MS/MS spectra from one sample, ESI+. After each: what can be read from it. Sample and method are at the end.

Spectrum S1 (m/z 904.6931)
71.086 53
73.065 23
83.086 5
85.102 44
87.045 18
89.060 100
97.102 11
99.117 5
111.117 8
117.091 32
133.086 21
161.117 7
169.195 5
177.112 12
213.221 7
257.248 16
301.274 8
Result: C46H98NO15+; most likely C46H94O15 as [M+NH4]+. No structure assigned. Class: Organooxygen compounds. Elutes at 14.6 min.
Structure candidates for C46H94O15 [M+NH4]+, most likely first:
- CCCCCCCCCCCCCCCCCCOCCOCCOCCOCCOCCOCCOCCOCCOCCOCCOCCOCCOCCOCCO: 0.49
- other: 0.51
Fragment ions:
- 71.086 C5H11+
- 73.065 C4H9O+
- 83.086 C6H11+
- 85.102 C6H13+
- 87.045 C4H7O2+
- 89.060 C4H9O2+
- 97.102 C7H13+
- 99.117 C7H15+
- 111.117 C8H15+
- 117.091 C6H13O2+
- 133.086 C6H13O3+
- 161.117 C8H17O3+
- 169.195 C12H25+
- 177.112 C8H17O4+
- 213.221 C14H29O+
- 257.248 C16H33O2+
- 301.274 C18H37O3+

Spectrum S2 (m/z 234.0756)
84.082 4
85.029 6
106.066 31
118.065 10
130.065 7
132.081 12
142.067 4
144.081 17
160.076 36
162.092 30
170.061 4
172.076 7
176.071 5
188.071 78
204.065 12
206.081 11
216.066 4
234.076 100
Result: Ion formula C12H12NO4+; adduct and structure open. Elutes at 15.0 min.
Fragment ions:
- 85.029 C4H5O2+
- 106.066 C7H8N+
- 118.065 C8H8N+
- 130.065 C9H8N+
- 132.081 C9H10N+
- 144.081 C10H10N+ (loss of C2H2O4)
- 160.076 C10H10NO+ (loss of C2H2O3)
- 162.092 C10H12NO+ (loss of C2O3)
- 170.061 C11H8NO+ (loss of CH2O2 + H2O)
- 172.076 C11H10NO+ (loss of CH2O3)
- 176.071 C10H10NO2+ (loss of C2H2O2)
- 188.071 C11H10NO2+ (loss of CH2O2)
- 204.065 C11H10NO3+ (loss of CH2O)
- 206.081 C11H12NO3+ (loss of CO)
- 216.066 C12H10NO3+ (loss of H2O)
- 234.076 precursor

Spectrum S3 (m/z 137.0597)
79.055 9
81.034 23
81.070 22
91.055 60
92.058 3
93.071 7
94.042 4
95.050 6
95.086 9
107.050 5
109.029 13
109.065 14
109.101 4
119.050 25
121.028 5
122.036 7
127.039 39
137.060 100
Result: Ion formula C8H9O2+; adduct and structure open. Elutes at 16.0 min.
Fragment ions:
- 79.055 C6H7+ (loss of C2H2O2)
- 81.034 C5H5O+ (loss of C3H4O)
- 81.070 C6H9+ (loss of C2O2)
- 91.055 C7H7+ (loss of CH2O2)
- 93.071 C7H9+ (loss of CO2)
- 95.050 C6H7O+ (loss of C2H2O)
- 107.050 C7H7O+ (loss of CH2O)
- 109.029 C6H5O2+ (loss of C2H4)
- 109.065 C7H9O+ (loss of CO)
- 119.050 C8H7O+ (loss of H2O)
- 121.028 C7H5O2+ (loss of CH4)
- 122.036 C7H6O2+•
- 137.060 precursor

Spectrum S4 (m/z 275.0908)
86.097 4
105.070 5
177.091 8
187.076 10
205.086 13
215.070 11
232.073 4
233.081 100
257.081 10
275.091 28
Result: Ion formula C15H15O5+; adduct and structure open. Elutes at 15.8 min.
Fragment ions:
- 105.070 C8H9+
- 177.091 C11H13O2+ (loss of C4H2O3)
- 187.076 C12H11O2+ (loss of C3H4O3)
- 205.086 C12H13O3+ (loss of C3H2O2)
- 215.070 C13H11O3+ (loss of C2H4O2)
- 233.081 C13H13O4+ (loss of C2H2O)
- 257.081 C15H13O4+ (loss of H2O)
- 275.091 precursor

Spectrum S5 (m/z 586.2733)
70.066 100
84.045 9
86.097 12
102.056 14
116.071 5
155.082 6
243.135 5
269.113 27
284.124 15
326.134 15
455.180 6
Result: C25H40N5O11+; most likely C25H39N5O11 as [M+H]+. No structure assigned. Class: Carboxylic acids and derivatives. Elutes at 15.6 min.
Fragment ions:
- 70.066 C4H8N+
- 84.045 C4H6NO+
- 86.097 C5H12N+
- 102.056 C4H8NO2+
- 116.071 C5H10NO2+
- 155.082 C7H11N2O2+
- 243.135 C11H19N2O4+
- 269.113 C12H17N2O5+

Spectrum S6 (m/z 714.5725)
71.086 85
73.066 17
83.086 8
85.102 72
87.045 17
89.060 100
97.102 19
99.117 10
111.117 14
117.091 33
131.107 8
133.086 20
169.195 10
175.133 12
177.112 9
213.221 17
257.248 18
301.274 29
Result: C37H80NO11+; most likely C37H76O11 as [M+NH4]+. No structure assigned. Class: Organooxygen compounds. Elutes at 14.5 min.
Fragment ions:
- 71.086 C5H11+
- 73.066 C4H9O+
- 83.086 C6H11+
- 85.102 C6H13+
- 87.045 C4H7O2+
- 97.102 C7H13+
- 99.117 C7H15+
- 111.117 C8H15+
- 117.091 C6H13O2+
- 131.107 C7H15O2+
- 169.195 C12H25+
- 175.133 C9H19O3+
- 213.221 C14H29O+
- 257.248 C16H33O2+
- 301.274 C18H37O3+

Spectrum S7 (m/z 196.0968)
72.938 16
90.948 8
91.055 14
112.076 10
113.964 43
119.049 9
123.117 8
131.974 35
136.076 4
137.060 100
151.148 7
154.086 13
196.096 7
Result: C10H14NO3+; most likely C10H13NO3 as [M+H]+. No structure assigned. Elutes at 15.9 min.
Fragment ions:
- 91.055 C7H7+
- 112.076 C6H10NO+ (loss of C4H4O2)
- 119.049 C8H7O+ (loss of C2H7NO2)
- 136.076 C8H10NO+ (loss of C2H4O2)
- 137.060 C8H9O2+ (loss of C2H5NO)
- 154.086 C8H12NO2+ (loss of C2H2O)
- 196.096 precursor

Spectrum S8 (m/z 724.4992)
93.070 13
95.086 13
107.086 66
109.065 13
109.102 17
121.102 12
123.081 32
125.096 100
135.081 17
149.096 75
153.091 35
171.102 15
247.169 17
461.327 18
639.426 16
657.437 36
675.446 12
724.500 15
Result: C40H70NO10+; most likely C40H66O10 as [M+NH4]+. No structure assigned. Elutes at 15.2 min.
Structure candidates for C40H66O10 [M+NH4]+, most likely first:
- COC1CC(CC2CCC(C)C(C(C)C(=O)O)O2)OC2(OC(C)(C3CCC(C)(C4OC(C5OC(C=O)C(C)CC5C)CC4C)O3)CC2C)C1C: 0.45
- other: 0.55
Fragment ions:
- 93.070 C7H9+
- 95.086 C7H11+
- 107.086 C8H11+
- 109.065 C7H9O+
- 109.102 C8H13+
- 121.102 C9H13+
- 123.081 C8H11O+
- 125.096 C8H13O+
- 135.081 C9H11O+
- 149.096 C10H13O+
- 153.091 C9H13O2+
- 171.102 C9H15O3+
- 247.169 C16H23O2+
- 461.327 C28H45O5+
- 639.426 C39H59O7+ (loss of CH11NO3)
- 657.437 C39H61O8+ (loss of CH9NO2)
- 675.446 C39H63O9+ (loss of CH7NO)
- 724.500 precursor

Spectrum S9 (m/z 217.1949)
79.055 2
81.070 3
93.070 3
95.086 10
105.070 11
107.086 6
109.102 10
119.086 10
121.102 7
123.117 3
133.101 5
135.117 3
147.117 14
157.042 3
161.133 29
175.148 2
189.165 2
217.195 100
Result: Ion formula C16H25+; adduct and structure open. Elutes at 14.6 min.
Fragment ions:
- 79.055 C6H7+
- 81.070 C6H9+
- 93.070 C7H9+
- 95.086 C7H11+
- 105.070 C8H9+
- 107.086 C8H11+
- 109.102 C8H13+
- 119.086 C9H11+ (loss of C7H14)
- 121.102 C9H13+ (loss of C7H12)
- 123.117 C9H15+ (loss of C7H10)
- 133.101 C10H13+ (loss of C6H12)
- 135.117 C10H15+ (loss of C6H10)
- 147.117 C11H15+ (loss of C5H10)
- 161.133 C12H17+ (loss of C4H8)
- 175.148 C13H19+ (loss of C3H6)
- 189.165 C14H21+ (loss of C2H4)
- 217.195 precursor

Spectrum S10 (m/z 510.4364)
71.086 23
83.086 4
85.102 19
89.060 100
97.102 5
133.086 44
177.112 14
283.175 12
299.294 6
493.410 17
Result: C27H60NO7+; most likely C27H56O7 as [M+NH4]+. No structure assigned. Elutes at 14.7 min.
Structure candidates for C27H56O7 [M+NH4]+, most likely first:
- CCCCCCCCCCCCCCCOCCOCCOCCOCCOCCOCCO: 0.50
- other: 0.50
Fragment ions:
- 71.086 C5H11+
- 83.086 C6H11+
- 85.102 C6H13+
- 97.102 C7H13+
- 283.175 C12H27O7+
- 493.410 C27H57O7+ (loss of NH3)

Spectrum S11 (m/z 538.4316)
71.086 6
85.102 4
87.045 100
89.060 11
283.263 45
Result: C28H60NO8+; most likely C28H56O8 as [M+NH4]+. No structure assigned. Elutes at 14.5 min.
Structure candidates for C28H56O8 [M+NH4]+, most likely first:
- CCCCCCCCCCCCCCOCCOCCOCCOCCOCCOCCOC(C)=O (in silico): 0.15
- CCCCCCCCCCCCCCCCOCCOCCOCCOCCOCCOCC(=O)O: 0.05
- CCCCCCCCCCCCCCOCCOCCOCCOCCOCCOCCC(=O)OC (in silico): 0.04
- other: 0.76
Fragment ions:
- 71.086 C5H11+
- 85.102 C6H13+
- 87.045 C4H7O2+
- 283.263 C18H35O2+

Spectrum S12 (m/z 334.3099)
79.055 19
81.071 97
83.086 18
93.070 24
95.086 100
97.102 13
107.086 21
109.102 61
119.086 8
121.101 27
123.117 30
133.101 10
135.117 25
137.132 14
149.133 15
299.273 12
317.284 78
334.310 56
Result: Ion formula C22H40NO+; adduct and structure open. Elutes at 14.9 min.
Fragment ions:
- 79.055 C6H7+
- 81.071 C6H9+
- 83.086 C6H11+
- 93.070 C7H9+
- 95.086 C7H11+
- 97.102 C7H13+
- 107.086 C8H11+
- 109.102 C8H13+
- 119.086 C9H11+
- 121.101 C9H13+
- 123.117 C9H15+
- 133.101 C10H13+
- 135.117 C10H15+
- 137.132 C10H17+
- 149.133 C11H17+
- 299.273 C22H35+ (loss of H2O + NH3)
- 317.284 C22H37O+ (loss of NH3)
- 334.310 precursor

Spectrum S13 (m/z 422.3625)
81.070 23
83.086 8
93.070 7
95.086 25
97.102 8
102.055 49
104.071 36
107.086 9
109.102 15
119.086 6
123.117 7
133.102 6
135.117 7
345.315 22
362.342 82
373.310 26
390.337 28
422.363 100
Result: Ion formula C26H48NO3+; adduct and structure open. Elutes at 15.3 min.
Fragment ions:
- 81.070 C6H9+
- 83.086 C6H11+
- 93.070 C7H9+
- 95.086 C7H11+
- 97.102 C7H13+
- 102.055 C4H8NO2+
- 104.071 C4H10NO2+
- 107.086 C8H11+
- 109.102 C8H13+
- 119.086 C9H11+
- 123.117 C9H15+
- 133.102 C10H13+
- 135.117 C10H15+
- 345.315 C24H41O+ (loss of C2H7NO2)
- 362.342 C24H44NO+ (loss of C2H4O2)
- 373.310 C25H41O2+ (loss of CH7NO)
- 390.337 C25H44NO2+ (loss of CH4O)
- 422.363 precursor

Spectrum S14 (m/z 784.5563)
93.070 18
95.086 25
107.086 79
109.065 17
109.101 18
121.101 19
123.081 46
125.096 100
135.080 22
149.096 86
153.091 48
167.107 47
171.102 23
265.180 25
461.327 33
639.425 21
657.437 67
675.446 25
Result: C43H78NO11+; most likely C43H74O11 as [M+NH4]+. No structure assigned. Elutes at 15.1 min.
Fragment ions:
- 93.070 C7H9+
- 95.086 C7H11+
- 107.086 C8H11+
- 109.065 C7H9O+
- 109.101 C8H13+
- 121.101 C9H13+
- 123.081 C8H11O+
- 125.096 C8H13O+
- 135.080 C9H11O+
- 149.096 C10H13O+
- 153.091 C9H13O2+
- 167.107 C10H15O2+
- 171.102 C9H15O3+
- 265.180 C16H25O3+
- 461.327 C28H45O5+

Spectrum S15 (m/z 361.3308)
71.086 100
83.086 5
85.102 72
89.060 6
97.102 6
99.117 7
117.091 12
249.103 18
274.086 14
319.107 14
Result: C21H45O4+; most likely C21H44O4 as [M+H]+. No structure assigned. Elutes at 14.6 min.
Fragment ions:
- 71.086 C5H11+
- 83.086 C6H11+
- 85.102 C6H13+
- 97.102 C7H13+
- 99.117 C7H15+
- 117.091 C6H13O2+

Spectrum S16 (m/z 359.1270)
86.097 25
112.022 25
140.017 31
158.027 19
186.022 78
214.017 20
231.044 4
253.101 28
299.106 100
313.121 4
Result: C15H23N2O6S+; most likely C15H22N2O6S as [M+H]+. No structure assigned. Class: Carboxylic acids and derivatives. Elutes at 15.7 min.
Fragment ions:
- 86.097 C5H12N+
- 112.022 C5H6NS+
- 140.017 C6H6NOS+
- 158.027 C6H8NO2S+
- 186.022 C7H8NO3S+
- 214.017 C8H8NO4S+
- 231.044 C8H11N2O4S+
- 253.101 C12H17N2O2S+
- 299.106 C13H19N2O4S+ (loss of C2H4O2)

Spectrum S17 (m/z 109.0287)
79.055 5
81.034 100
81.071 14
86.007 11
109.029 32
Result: Ion formula C6H5O2+; adduct and structure open. Elutes at 15.8 min.
Structure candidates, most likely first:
- 1,4-benzoquinone, O=C1C=CC(=O)C=C1 as [M+H]+: 0.23
- 1,2-Benzoquinone, O=C1C=CC=CC1=O as [M+H]+: 0.15
- 5-Hydroxymethyl-2-furancarboxaldehyde, O=Cc1ccc(CO)o1 as [M+H-H2O]+: 0.14
- Pyrogallol, Oc1cccc(O)c1O as [M+H-H2O]+: 0.04
- Hydroxyquinol, Oc1ccc(O)c(O)c1 as [M+H-H2O]+: 0.03
- other: 0.41
Fragment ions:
- 81.034 C5H5O+ (loss of CO)
- 109.029 precursor

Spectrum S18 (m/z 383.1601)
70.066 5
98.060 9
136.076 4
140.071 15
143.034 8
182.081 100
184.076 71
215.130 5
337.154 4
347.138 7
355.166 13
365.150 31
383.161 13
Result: Ion C21H23N2O5+; neutral C21H22N2O5, RDBE 12; structure open. Elutes at 14.6 min.
Fragment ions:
- 70.066 C4H8N+
- 98.060 C5H8NO+
- 136.076 C8H10NO+
- 140.071 C7H10NO2+
- 143.034 C6H7O4+
- 182.081 C9H12NO3+
- 184.076 C12H10NO+
- 355.166 C20H23N2O4+ (loss of CO)
- 365.150 C21H21N2O4+ (loss of H2O)
- 383.161 precursor

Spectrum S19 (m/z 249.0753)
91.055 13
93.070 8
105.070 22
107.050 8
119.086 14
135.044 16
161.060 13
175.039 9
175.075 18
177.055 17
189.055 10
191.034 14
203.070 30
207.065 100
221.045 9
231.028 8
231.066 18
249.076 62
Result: C13H13O5+; most likely C13H12O5 as [M+H]+. No structure assigned. Elutes at 15.8 min.
Fragment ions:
- 91.055 C7H7+
- 93.070 C7H9+
- 105.070 C8H9+
- 107.050 C7H7O+
- 119.086 C9H11+
- 135.044 C8H7O2+
- 161.060 C10H9O2+ (loss of C3H4O3)
- 175.039 C10H7O3+ (loss of C3H6O2)
- 175.075 C11H11O2+ (loss of C2H2O3)
- 177.055 C10H9O3+ (loss of C3H4O2)
- 189.055 C11H9O3+ (loss of C2H4O2)
- 191.034 C10H7O4+ (loss of C3H6O)
- 203.070 C12H11O3+ (loss of CH2O2)
- 207.065 C11H11O4+ (loss of C2H2O)
- 221.045 C11H9O5+ (loss of C2H4)
- 231.066 C13H11O4+ (loss of H2O)
- 249.076 precursor

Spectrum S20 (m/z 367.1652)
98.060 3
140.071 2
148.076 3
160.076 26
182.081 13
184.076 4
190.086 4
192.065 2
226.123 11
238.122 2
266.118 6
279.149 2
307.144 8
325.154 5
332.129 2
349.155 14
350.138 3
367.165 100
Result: C21H23N2O4+; most likely C21H22N2O4 as [M+H]+. No structure assigned. Elutes at 14.8 min.
Structure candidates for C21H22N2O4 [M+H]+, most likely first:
- Speradine a, CC(=O)C1=C(O)C2C3C4C(=O)N(C)c5cccc(c54)CC3C(C)(C)N2C1=O: 0.23
- other: 0.77
Fragment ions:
- 98.060 C5H8NO+
- 140.071 C7H10NO2+
- 148.076 C9H10NO+
- 160.076 C10H10NO+
- 182.081 C9H12NO3+
- 184.076 C12H10NO+
- 190.086 C11H12NO2+
- 192.065 C10H10NO3+
- 226.123 C15H16NO+
- 238.122 C16H16NO+
- 266.118 C17H16NO2+
- 279.149 C18H19N2O+ (loss of C3H4O3)
- 307.144 C19H19N2O2+ (loss of C2H4O2)
- 325.154 C19H21N2O3+ (loss of C2H2O)
- 332.129 C21H18NO3+ (loss of H2O + NH3)
- 349.155 C21H21N2O3+ (loss of H2O)
- 350.138 C21H20NO4+ (loss of NH3)
- 367.165 precursor

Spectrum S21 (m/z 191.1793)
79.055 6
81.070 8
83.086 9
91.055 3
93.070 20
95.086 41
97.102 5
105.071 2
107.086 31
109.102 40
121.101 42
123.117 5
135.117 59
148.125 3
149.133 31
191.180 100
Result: Ion formula C14H23+; adduct and structure open. Elutes at 14.6 min.
Fragment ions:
- 79.055 C6H7+
- 81.070 C6H9+
- 83.086 C6H11+
- 91.055 C7H7+
- 93.070 C7H9+ (loss of C7H14)
- 95.086 C7H11+ (loss of C7H12)
- 97.102 C7H13+ (loss of C7H10)
- 105.071 C8H9+ (loss of C6H14)
- 107.086 C8H11+ (loss of C6H12)
- 109.102 C8H13+ (loss of C6H10)
- 121.101 C9H13+ (loss of C5H10)
- 123.117 C9H15+ (loss of C5H8)
- 135.117 C10H15+ (loss of C4H8)
- 149.133 C11H17+ (loss of C3H6)
- 191.180 precursor

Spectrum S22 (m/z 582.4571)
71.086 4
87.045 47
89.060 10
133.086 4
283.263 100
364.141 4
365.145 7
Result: C30H64NO9+; most likely C30H60O9 as [M+NH4]+. No structure assigned. Elutes at 14.5 min.
Structure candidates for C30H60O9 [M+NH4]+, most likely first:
- CCCCCCCCCCCCCCCC(=O)OCCOCCOCCOCCOCCOCCOCCO: 0.52
- other: 0.48
Fragment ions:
- 71.086 C5H11+
- 87.045 C4H7O2+
- 89.060 C4H9O2+
- 133.086 C6H13O3+
- 283.263 C18H35O2+

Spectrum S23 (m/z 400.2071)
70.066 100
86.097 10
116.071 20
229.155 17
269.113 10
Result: C18H30N3O7+; most likely C18H29N3O7 as [M+H]+. No structure assigned. Class: Carboxylic acids and derivatives. Elutes at 15.9 min.
Fragment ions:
- 70.066 C4H8N+
- 86.097 C5H12N+
- 116.071 C5H10NO2+
- 229.155 C11H21N2O3+
- 269.113 C12H17N2O5+

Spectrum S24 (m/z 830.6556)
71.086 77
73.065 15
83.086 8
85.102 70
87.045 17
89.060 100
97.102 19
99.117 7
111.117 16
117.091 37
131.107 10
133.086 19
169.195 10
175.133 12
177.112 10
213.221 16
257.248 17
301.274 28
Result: C43H92NO13+; most likely C43H88O13 as [M+NH4]+. No structure assigned. Class: Organooxygen compounds. Elutes at 15.1 min.
Fragment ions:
- 71.086 C5H11+
- 73.065 C4H9O+
- 83.086 C6H11+
- 85.102 C6H13+
- 87.045 C4H7O2+
- 89.060 C4H9O2+
- 97.102 C7H13+
- 99.117 C7H15+
- 111.117 C8H15+
- 117.091 C6H13O2+
- 131.107 C7H15O2+
- 133.086 C6H13O3+
- 169.195 C12H25+
- 175.133 C9H19O3+
- 177.112 C8H17O4+
- 213.221 C14H29O+
- 257.248 C16H33O2+
- 301.274 C18H37O3+

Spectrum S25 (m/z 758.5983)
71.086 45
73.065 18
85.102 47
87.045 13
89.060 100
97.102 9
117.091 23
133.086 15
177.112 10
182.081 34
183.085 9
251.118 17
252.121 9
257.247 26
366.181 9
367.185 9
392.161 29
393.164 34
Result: Ion formula C39H84NO12+; adduct and structure open. Class: Organooxygen compounds. Elutes at 14.5 min.
Fragment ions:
- 71.086 C5H11+
- 73.065 C4H9O+
- 85.102 C6H13+
- 87.045 C4H7O2+
- 89.060 C4H9O2+
- 97.102 C7H13+
- 117.091 C6H13O2+
- 133.086 C6H13O3+
- 177.112 C8H17O4+
- 182.081 C9H12NO3+
- 257.247 C16H33O2+

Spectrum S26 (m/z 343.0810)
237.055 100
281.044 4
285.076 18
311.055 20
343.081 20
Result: Level 4: C18H14O7 | [M+H]+. Elutes at 15.9 min.
Fragment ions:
- 237.055 C15H9O3+
- 281.044 C16H9O5+ (loss of C2H6O2)
- 285.076 C16H13O5+ (loss of C2H2O2)
- 311.055 C17H11O6+ (loss of CH4O)
- 343.081 precursor

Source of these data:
Species named by the depositors: Streptomyces
MS platform: Q Exactive
Sample: extract: methanol; genotype: wild type
Project: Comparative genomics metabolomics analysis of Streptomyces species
